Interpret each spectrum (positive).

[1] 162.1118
58.0674 4
60.0820 3
84.0452 5
85.0291 49 C4H5O2+ acylcarnitine marker
86.0324 5
102.0914 92 C5H12NO+
103.0388 72 C4H7O3+
103.0930 4
104.0426 3
162.1118 100 C7H16NO3+ (precursor)
Annotation?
[M+H]+, C7H15NO3, C[N+](C)(C)CC(O)CC(=O)[O-], Carnitine [level 2]. Belongs to Organonitrogen compounds. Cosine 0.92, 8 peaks. Retention time: 15 s.

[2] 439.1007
98.9832 8 H4O4P+
136.0615 14
172.0858 17 C10H10N3+
224.1180 9
243.0891 42 C10H16N2O3P+
254.1296 9
323.1155 21 C15H20N2O4P+
334.0966 9
341.1245 62 C17H17N4O4+
342.1290 15
359.1326 20 C17H19N4O5+
360.1414 7 C17H20N4O5+•
379.0770 7 C15H16N4O6P+
396.0944 68 C16H19N3O7P+
397.0820 14
421.0895 32 C17H18N4O7P+
422.0942 13
439.1005 100 C17H20N4O8P+ (precursor)
Annotation?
Ion C17H20N4O8P+, likely [M+H]+ of C17H19N4O8P; structure open. Estimated probability 0.94. Retention time: 141 s.
Structure candidates for C17H19N4O8P [M+H]+, most likely first: 14% Cc1cc2nc3c(O)nc(=O)nc-3n(CC(O)C(O)C3COP(=O)(O)O3)c2cc1C | 5% Cc1cc2nc3c(=O)[nH]c(=O)nc-3n(C=CC(O)C(O)COP(=O)(O)O)c2cc1C (in silico) | 3% Cc1cc2nc3c(=O)[nH]c(=O)nc-3n(CC(O)C3OP(=O)(O)OCC3O)c2cc1C (in silico) | 78% something else

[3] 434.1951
76.0214 5 C2H6NS+
84.0430 6
99.0545 4
109.1016 5 C8H13+
127.1105 18 C8H15O+
130.0504 6 C5H8NO3+
159.0829 100 C8H15OS+
160.0886 12
161.0804 6 C7H13O4+
162.0221 24 C5H8NO3S+
179.0484 26
181.0634 4
202.1234 18
233.0594 12
287.1399 11 C13H23N2O3S+
288.1492 4
359.1595 7
Which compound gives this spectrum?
Ion C18H32N3O7S+, likely [M+H]+ of C18H31N3O7S; structure open. Likely class: Carboxylic acids and derivatives. Estimated probability 0.96. Retention time: 215 s.
Structure candidates for C18H31N3O7S [M+H]+, most likely first: 21% CCCCCC(=O)CCSCC(NC(=O)CCC(N)C(=O)O)C(=O)NCC(=O)O (in silico) | 79% something else

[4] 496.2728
126.0222 100 C2H8NO3S+
147.1141 23
149.1320 19 C11H17+
159.1145 18
161.1326 27 C12H17+
175.1465 18 C13H19+
177.1264 19 C12H17O+
197.1291 14
201.1656 13 C12H25S+
208.0625 30 C7H14NO4S+
211.1453 12
215.1801 11
321.2623 12 C17H37O5+
335.2350 33 C24H31O+
339.2679 32 C24H35O+
353.2497 19 C21H37O2S+
460.2513 17
464.2819 59
What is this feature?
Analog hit: Taurochenodeoxycholic acid | CC(CCC(=O)NCCS(=O)(=O)O)C1CCC2C3C(O)CC4CC(O)CCC4(C)C3CCC12C | [M+H-H2O]+ | delta +13.9793 | +O -H2. That gives C26H42NO6S+. Treat the relationship as a lead only. Retention time: 251 s.

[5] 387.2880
119.0855 16 C9H11+
131.0863 15
145.1007 31 C11H13+
157.1016 20
159.1176 25
183.1142 15
185.1302 17
199.1470 33 C15H19+
209.1304 15
211.1486 17
213.1628 34 C16H21+
227.1416 27 C16H19O+
227.1780 29 C17H23+
239.1783 17 C18H23+
254.2021 23 C19H26+•
337.2519 28 C24H33O+
369.2786 100 C25H37O2+
370.2805 27
What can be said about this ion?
Composition C25H39O3+; not identified further. Likely class: Steroids and steroid derivatives. Estimated probability 1.00. Retention time: 357 s.

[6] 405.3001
131.0859 13 C10H11+
133.1003 15 C10H13+
147.1165 17 C11H15+
157.0995 14
159.1146 13
161.1322 16 C12H17+
171.1168 12 C13H15+
187.1468 10 C14H19+
199.1449 16
209.1307 11 C16H17+
213.1626 31 C16H21+
227.1458 14
227.1784 11 C17H23+
275.2005 10 C18H27O2+
337.2526 9 C24H33O+
369.2786 100 C25H37O2+
370.2852 15 C25H38O2+•
387.2879 10 C25H39O3+
Which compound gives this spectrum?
Composition C25H41O4+; not identified further. Likely class: Steroids and steroid derivatives. Estimated probability 1.00. Retention time: 358 s.

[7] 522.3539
86.0949 10
104.1058 24 C5H14NO+
184.0724 100 C5H15NO4P+
258.1119 6
522.3522 19 C26H53NO7P+ (precursor)
Best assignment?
Composition C26H53NO7P+; not identified further. Likely class: Glycerophospholipids. Estimated probability 1.00. Retention time: 400 s.

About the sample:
Organism or sample type: Mus musculus
MS platform: impact
Preparation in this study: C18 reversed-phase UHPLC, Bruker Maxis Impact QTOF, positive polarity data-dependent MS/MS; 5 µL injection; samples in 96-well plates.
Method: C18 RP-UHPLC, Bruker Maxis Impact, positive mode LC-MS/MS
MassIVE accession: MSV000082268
